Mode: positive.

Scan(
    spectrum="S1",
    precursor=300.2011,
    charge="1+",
    msms=[(57.015, 5), (70.065, 38), (89.060, 100, "C4H9O2+"), (94.985, 5), (95.049, 9, "C6H7O+"), (112.087, 38), (123.044, 10, "C7H7O2+ (C5H23NO5 lost)"), (133.086, 52), (139.039, 11, "C7H7O3+ (C5H23NO4 lost)"), (177.112, 7), (183.102, 32, "C10H15O3+ (C2H15NO4 lost)"), (213.092, 8), (251.126, 58), (252.129, 14), (273.109, 8), (281.136, 100), (282.140, 41), (283.176, 37, "C12H27O7+ (NH3 lost)")]
)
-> Ion formula C12H30NO7+; adduct and structure open. Class: Organooxygen compounds. Estimated probability 0.99. RT = 1.8 min

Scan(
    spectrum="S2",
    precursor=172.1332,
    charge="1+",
    msms=[(56.965, 12), (70.066, 10, "C4H8N+ (C5H10O2 lost)"), (72.045, 15, "C3H6NO+ (C6H12O lost)"), (89.071, 24), (95.086, 13, "C7H11+ (C2H7NO2 lost)"), (109.102, 8, "C8H13+ (CH5NO2 lost)"), (109.959, 10), (111.044, 28), (112.048, 8), (112.112, 100, "C7H14N+ (C2H4O2 lost)"), (126.128, 15, "C8H16N+ (CH2O2 lost)"), (130.123, 11, "C7H16NO+ (C2H2O lost)"), (137.059, 8), (139.039, 33), (140.043, 13), (148.977, 13), (154.123, 15, "C9H16NO+ (H2O lost)"), (172.134, 42, "precursor")]
)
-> Ion formula C9H18NO2+; adduct and structure open. Estimated probability 0.97. RT = 1.9 min

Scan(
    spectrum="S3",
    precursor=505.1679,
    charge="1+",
    msms=[(137.060, 15, "C8H9O2+"), (203.053, 100, "C6H12NaO6+"), (204.056, 3), (294.086, 2), (325.105, 12, "C17H18NaO5+ (C6H12O6 lost)"), (505.169, 33, "precursor")]
)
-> [M+Na]+ of Hovetrichoside A (C23H30O11); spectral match. Oc1ccc(C(OC2OC(CO)C(O)C(O)C2O)C(CO)c2ccc(O)c(OC)c2)cc1OC Isomers are not excluded. RT = 1.9 min

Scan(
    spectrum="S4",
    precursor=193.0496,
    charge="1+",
    msms=[(56.965, 11), (58.066, 7), (91.054, 8, "C7H7+ (C3H2O4 lost)"), (95.049, 9, "C6H7O+ (C4H2O3 lost)"), (105.070, 15, "C8H9+ (C2O4 lost)"), (107.049, 11, "C7H7O+ (C3H2O3 lost)"), (119.086, 11), (123.044, 22, "C7H7O2+ (C3H2O2 lost)"), (133.065, 16), (133.101, 21), (135.044, 33, "C8H7O2+ (C2H2O2 lost)"), (135.080, 21), (137.024, 65, "C7H5O3+ (C3H4O lost)"), (147.044, 19, "C9H7O2+ (CH2O2 lost)"), (147.081, 13), (161.060, 13), (165.055, 62, "C9H9O3+ (CO lost)"), (193.050, 100, "precursor")]
)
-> Ion formula C10H9O4+; adduct and structure open. Possibly formed in the source. Estimated probability 1.00. RT = 2.0 min

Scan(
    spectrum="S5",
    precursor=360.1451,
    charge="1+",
    msms=[(70.066, 4), (87.044, 4, "C4H7O2+"), (123.044, 13, "C7H7O2+"), (137.060, 2), (147.045, 4), (163.076, 4), (165.055, 4), (173.060, 2), (179.070, 3), (185.081, 5, "C9H13O4+ (C10H9NO2 lost)"), (190.087, 12, "C11H12NO2+ (C8H10O4 lost)"), (191.071, 35, "C11H11O3+ (C8H11NO3 lost)"), (203.071, 4), (208.097, 100, "C11H14NO3+ (C8H8O3 lost)"), (209.101, 6), (325.108, 4, "C19H17O5+ (H2O + NH3 lost)"), (343.119, 2), (360.144, 13, "precursor")]
)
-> Ion C19H22NO6+, likely [M+H]+ of C19H21NO6; structure open. Class: Flavonoids. Estimated probability 0.96. RT = 2.2 min.
Candidates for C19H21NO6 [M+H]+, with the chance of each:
  12% Oc1ccc(C2Oc3cc(O)c(C4CCCN4)c(O)c3CC2O)cc1O (in silico)
  3% Oc1ccc(C2Oc3c(c(O)cc(O)c3C3CCCN3)CC2O)cc1O (in silico)
  85% none of these

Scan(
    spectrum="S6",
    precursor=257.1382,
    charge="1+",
    msms=[(57.034, 7, "C3H5O+"), (70.066, 11), (93.070, 3), (95.050, 3), (99.044, 8, "C5H7O2+ (C8H14O3 lost)"), (105.070, 16, "C8H9+ (C5H12O5 lost)"), (112.087, 3), (133.065, 61, "C9H9O+ (C4H12O4 lost)"), (137.060, 100, "C8H9O2+ (C5H12O3 lost)"), (138.063, 3), (163.076, 8, "C10H11O2+ (C3H10O3 lost)"), (165.091, 32, "C10H13O2+ (C3H8O3 lost)"), (175.076, 3), (183.101, 5, "C10H15O3+ (C3H6O2 lost)"), (193.086, 6, "C11H13O3+ (C2H8O2 lost)"), (239.091, 6), (239.126, 3), (257.136, 22, "precursor")]
)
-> Ion C13H21O5+; neutral C13H20O5, RDBE 4; structure open. RT = 2.3 min

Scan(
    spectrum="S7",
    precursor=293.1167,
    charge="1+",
    msms=[(95.049, 6, "C6H7O+ (C13H10O2 lost)"), (209.097, 2), (211.076, 31, "C14H11O2+ (C5H6O lost)"), (223.076, 9, "C15H11O2+ (C4H6O lost)"), (229.101, 8, "C18H13+ (CH2O2 + H2O lost)"), (233.096, 12, "C17H13O+ (C2H4O2 lost)"), (236.085, 4), (247.114, 8), (249.091, 8, "C17H13O2+ (C2H4O lost)"), (250.100, 9), (251.107, 44, "C17H15O2+ (C2H2O lost)"), (252.111, 2), (257.096, 23, "C19H13O+ (2 H2O lost)"), (258.101, 4), (265.121, 9, "C18H17O2+ (CO lost)"), (275.107, 100, "C19H15O2+ (H2O lost)"), (276.110, 10), (293.118, 71, "precursor")]
)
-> Ion formula C19H17O3+; adduct and structure open. Estimated probability 1.00. RT = 2.3 min.
Candidates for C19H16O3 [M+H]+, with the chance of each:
  13% O=C1C=CC=Cc2ccc(O)c(c2)-c2cc(ccc2O)CC1 (in silico)
  4% O=C1C=CC=CCc2ccc(O)c(c2)-c2cc(ccc2O)C1 (in silico)
  83% none of these

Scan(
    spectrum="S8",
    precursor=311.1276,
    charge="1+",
    msms=[(70.064, 3), (112.087, 2), (183.081, 4), (199.076, 3), (211.076, 100, "C14H11O2+ (C5H8O2 lost)"), (212.079, 7), (225.092, 10, "C15H13O2+ (C4H6O2 lost)"), (233.097, 2), (235.075, 2), (237.092, 3), (249.092, 3), (251.107, 6, "C17H15O2+ (C2H4O2 lost)"), (253.086, 21, "C16H13O3+ (C3H6O lost)"), (257.096, 3), (269.118, 5, "C17H17O3+ (C2H2O lost)"), (275.107, 6, "C19H15O2+ (2 H2O lost)"), (293.119, 2)]
)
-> Ion formula C19H19O4+; adduct and structure open. Estimated probability 1.00. RT = 2.3 min

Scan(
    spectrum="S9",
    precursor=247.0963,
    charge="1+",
    msms=[(85.029, 15, "C4H5O2+ (C10H10O2 lost)"), (123.081, 11, "C8H11O+ (C6H4O3 lost)"), (131.086, 18, "C10H11+ (C4H4O4 lost)"), (159.081, 27, "C11H11O+ (C3H4O3 lost)"), (159.118, 14, "C12H15+ (C2O4 lost)"), (161.097, 12, "C11H13O+ (C3H2O3 lost)"), (186.150, 28), (187.076, 30, "C12H11O2+ (C2H4O2 lost)"), (187.112, 37), (189.091, 27, "C12H13O2+ (C2H2O2 lost)"), (201.128, 13), (205.086, 15, "C12H13O3+ (C2H2O lost)"), (205.123, 22), (215.071, 14, "C13H11O3+ (CH4O lost)"), (219.102, 25, "C13H15O3+ (CO lost)"), (229.087, 19, "C14H13O3+ (H2O lost)"), (229.122, 25), (247.097, 100, "precursor")]
)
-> Ion formula C14H15O4+; adduct and structure open. Estimated probability 1.00. RT = 2.4 min

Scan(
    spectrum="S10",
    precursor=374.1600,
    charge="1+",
    msms=[(89.060, 18, "C4H9O2+"), (90.063, 5), (123.044, 33, "C7H7O2+"), (150.092, 46, "C9H12NO+"), (151.039, 5, "C8H7O3+"), (163.039, 6, "C9H7O3+"), (167.071, 7, "C9H11O3+"), (175.076, 14, "C11H11O2+ (C9H13NO4 lost)"), (177.055, 7, "C10H9O3+ (C10H15NO3 lost)"), (177.091, 10, "C11H13O2+ (C9H11NO4 lost)"), (204.102, 36, "C12H14NO2+ (C8H10O4 lost)"), (205.050, 4, "C11H9O4+ (C9H15NO2 lost)"), (205.086, 5, "C12H13O3+ (C8H11NO3 lost)"), (222.113, 100, "C12H16NO3+ (C8H8O3 lost)"), (223.116, 9), (234.113, 6, "C13H16NO3+ (C7H8O3 lost)"), (356.151, 8, "C20H22NO5+ (H2O lost)"), (374.159, 23, "precursor")]
)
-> Ion C20H24NO6+, likely [M+H]+ of C20H23NO6; structure open. Estimated probability 0.93. RT = 2.5 min

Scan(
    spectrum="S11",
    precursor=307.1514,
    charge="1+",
    msms=[(70.066, 1), (81.071, 1, "C6H9+"), (87.045, 1, "C4H7O2+"), (95.049, 1, "C6H7O+"), (95.086, 1, "C7H11+"), (99.045, 2, "C5H7O2+"), (107.086, 1, "C8H11+"), (123.081, 1, "C8H11O+ (C7H13NaO4 lost)"), (125.060, 1, "C7H9O2+ (C8H15NaO3 lost)"), (149.097, 1, "C10H13O+ (C5H11NaO4 lost)"), (163.076, 1, "C10H11O2+ (C5H13NaO3 lost)"), (165.093, 1), (181.050, 1, "C9H9O4+ (C6H15NaO lost)"), (185.138, 1), (289.107, 4), (289.143, 13, "C15H22NaO4+ (H2O lost)"), (289.178, 2), (307.153, 100, "precursor")]
)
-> Ion formula C15H24NaO5+; adduct and structure open. Estimated probability 0.94. RT = 2.5 min

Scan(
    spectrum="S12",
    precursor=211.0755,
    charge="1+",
    msms=[(95.049, 7, "C6H7O+ (C8H4O lost)"), (99.044, 9), (109.065, 5), (123.044, 5, "C7H7O2+ (C7H4 lost)"), (123.081, 4), (133.101, 7), (140.047, 6), (151.112, 6), (153.070, 6, "C12H9+ (C2H2O2 lost)"), (155.086, 14, "C12H11+ (C2O2 lost)"), (165.070, 14, "C13H9+ (CH2O2 lost)"), (168.057, 5, "C12H8O+•"), (181.065, 7, "C13H9O+ (CH2O lost)"), (183.081, 28, "C13H11O+ (CO lost)"), (193.066, 5, "C14H9O+ (H2O lost)"), (193.086, 11), (193.122, 6), (211.076, 100, "precursor")]
)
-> Ion formula C14H11O2+; adduct and structure open. Estimated probability 1.00. RT = 2.5 min

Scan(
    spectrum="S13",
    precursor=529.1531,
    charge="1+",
    msms=[(70.066, 2), (123.044, 2), (140.069, 3), (185.042, 5, "C6H10NaO5+"), (229.070, 3), (235.056, 2), (259.129, 2), (274.022, 1), (317.085, 59, "C11H18NaO9+"), (318.088, 3), (529.153, 100, "precursor")]
)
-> Ion C21H30NaO14+, likely [M+Na]+ of C21H30O14; structure open. Estimated probability 0.96. RT = 2.5 min

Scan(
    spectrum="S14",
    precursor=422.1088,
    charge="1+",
    msms=[(69.034, 7, "C4H5O+"), (73.029, 2), (81.034, 9, "C5H5O+"), (85.029, 7, "C4H5O2+"), (106.029, 33, "C6H4NO+"), (109.029, 9, "C6H5O2+"), (123.044, 2), (124.040, 63, "C6H6NO2+"), (127.039, 7, "C6H7O3+"), (137.024, 13, "C7H5O3+"), (137.060, 100, "C8H9O2+"), (167.070, 3), (181.050, 9, "C9H9O4+"), (250.072, 17, "C12H12NO5+ (C7H8O5 lost)"), (268.082, 72, "C12H14NO6+ (C7H6O4 lost)"), (391.195, 13), (404.100, 6), (422.108, 2, "precursor")]
)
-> Ion C19H20NO10+, likely [M+H]+ of C19H19NO10; structure open. Estimated probability 0.95. RT = 2.6 min

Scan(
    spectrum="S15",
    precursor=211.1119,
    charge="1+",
    msms=[(69.034, 14, "C4H5O+ (C11H10 lost)"), (93.070, 10, "C7H9+ (C8H6O lost)"), (95.049, 11, "C6H7O+ (C9H8 lost)"), (99.044, 27), (109.065, 14, "C7H9O+ (C8H6 lost)"), (123.081, 12, "C8H11O+ (C7H4 lost)"), (133.101, 11), (151.112, 11), (153.091, 30), (155.086, 15, "C12H11+ (C3H4O lost)"), (168.094, 20, "C13H12+•"), (181.065, 12, "C13H9O+ (C2H6 lost)"), (183.117, 32, "C14H15+ (CO lost)"), (193.086, 10), (193.102, 35, "C15H13+ (H2O lost)"), (193.123, 11), (196.089, 34, "C14H12O+•"), (211.113, 100, "precursor")]
)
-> Ion formula C15H15O+; adduct and structure open. Estimated probability 1.00. RT = 2.6 min

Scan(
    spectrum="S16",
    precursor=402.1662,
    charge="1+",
    msms=[(70.066, 100, "C4H8N+"), (83.061, 3), (101.060, 2), (107.049, 6, "C7H7O+"), (112.087, 24, "C5H10N3+"), (123.044, 8, "C7H7O2+"), (137.060, 2), (151.039, 2), (167.071, 15, "C9H11O3+"), (191.071, 9, "C11H11O3+"), (250.119, 19, "C12H16N3O3+ (C8H8O3 lost)"), (330.109, 2), (369.132, 2), (383.148, 6), (402.167, 46, "precursor")]
)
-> Tentative composition C20H24N3O6+. Estimated probability 0.72. RT = 2.6 min

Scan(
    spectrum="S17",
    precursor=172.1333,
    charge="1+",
    msms=[(56.050, 38, "C3H6N+ (C6H12O2 lost)"), (67.055, 15, "C5H7+ (C4H11NO2 lost)"), (69.070, 19, "C5H9+ (C4H9NO2 lost)"), (91.054, 9, "C7H7+ (C2H11NO2 lost)"), (93.070, 7, "C7H9+ (C2H9NO2 lost)"), (95.086, 10, "C7H11+ (C2H7NO2 lost)"), (109.101, 47, "C8H13+ (CH5NO2 lost)"), (119.086, 13, "C9H11+ (2 H2O + NH3 lost)"), (131.049, 23), (131.086, 22), (136.112, 8, "C9H14N+ (2 H2O lost)"), (137.096, 13, "C9H13O+ (H2O + NH3 lost)"), (144.057, 10), (145.065, 9), (145.101, 14), (154.123, 100, "C9H16NO+ (H2O lost)"), (155.126, 7), (172.134, 29, "precursor")]
)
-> Ion C9H18NO2+, likely [M+H]+ of C9H17NO2; structure open. Estimated probability 0.74. RT = 2.6 min

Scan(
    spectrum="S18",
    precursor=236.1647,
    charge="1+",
    msms=[(87.044, 9, "C4H7O2+ (C10H15N lost)"), (95.049, 4, "C6H7O+ (C8H15NO lost)"), (99.044, 8, "C5H7O2+ (C9H15N lost)"), (107.086, 4, "C8H11+ (C6H11NO2 lost)"), (109.065, 6, "C7H9O+ (C7H13NO lost)"), (123.081, 4, "C8H11O+ (C6H11NO lost)"), (131.086, 4, "C10H11+ (C4H11NO2 lost)"), (135.081, 6, "C9H11O+ (C5H11NO lost)"), (137.097, 4, "C9H13O+ (C5H9NO lost)"), (149.096, 7, "C10H13O+ (C4H9NO lost)"), (150.128, 21, "C10H16N+ (C4H6O2 lost)"), (167.107, 4, "C10H15O2+ (C4H7N lost)"), (175.112, 6, "C12H15O+ (C2H7NO lost)"), (177.091, 13, "C11H13O2+ (C3H9N lost)"), (191.107, 6, "C12H15O2+ (C2H7N lost)"), (218.155, 10, "C14H20NO+ (H2O lost)"), (219.102, 7), (236.165, 100, "precursor")]
)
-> Ion formula C14H22NO2+; adduct and structure open. Estimated probability 0.99. RT = 2.7 min

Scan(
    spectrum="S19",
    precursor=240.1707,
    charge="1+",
    msms=[(70.066, 57, "C4H8N+ (C8H14N2O2 lost)"), (71.050, 6, "C4H7O+ (C8H15N3O lost)"), (85.065, 8, "C5H9O+ (C7H13N3O lost)"), (93.070, 4, "C7H9+ (C5H13N3O2 lost)"), (95.086, 5, "C7H11+ (C5H11N3O2 lost)"), (97.065, 5, "C6H9O+ (C6H13N3O lost)"), (99.044, 5, "C5H7O2+ (C7H15N3 lost)"), (100.112, 7, "C6H14N+ (C6H8N2O2 lost)"), (111.081, 40, "C7H11O+ (C5H11N3O lost)"), (112.084, 5), (123.081, 7, "C8H11O+ (C4H11N3O lost)"), (135.081, 5, "C9H11O+ (C3H11N3O lost)"), (181.122, 17, "C11H17O2+ (CH5N3 lost)"), (194.166, 8, "C11H20N3+ (CH2O2 lost)"), (221.154, 10), (222.161, 100, "C12H20N3O+ (H2O lost)"), (223.164, 6), (240.173, 22, "precursor")]
)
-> Ion C12H22N3O2+, likely [M+H]+ of C12H21N3O2; structure open. Estimated probability 0.84. RT = 2.7 min

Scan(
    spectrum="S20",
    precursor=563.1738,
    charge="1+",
    msms=[(95.010, 28, "C3H4NaO2+"), (113.021, 30, "C3H6NaO3+"), (163.076, 14, "C10H11O2+"), (167.071, 20, "C9H11O3+"), (175.037, 16, "C8H8NaO3+"), (185.042, 57, "C6H10NaO5+"), (189.052, 100, "C9H10NaO3+"), (201.037, 21, "C6H10NaO6+"), (202.060, 30, "C10H11NaO3+•"), (203.032, 79, "C9H8NaO4+"), (203.053, 83, "C6H12NaO6+"), (204.076, 67, "C10H13NaO3+•"), (250.082, 70, "C11H15NaO5+•"), (251.089, 50, "C11H16NaO5+"), (335.075, 20, "C14H16NaO8+"), (353.136, 27, "C19H22NaO5+"), (365.085, 14, "C15H18NaO9+ (C10H14O4 lost)"), (401.161, 12, "C22H25O7+ (C3H7NaO6 lost)")]
)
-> Ion C25H32NaO13+, likely [M+Na]+ of C25H32O13; structure open. Estimated probability 0.97. RT = 2.8 min

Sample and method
MS platform: Q Exactive
Run type: blank
Method: C18 RP-UHPLC Q Exactive positive
Data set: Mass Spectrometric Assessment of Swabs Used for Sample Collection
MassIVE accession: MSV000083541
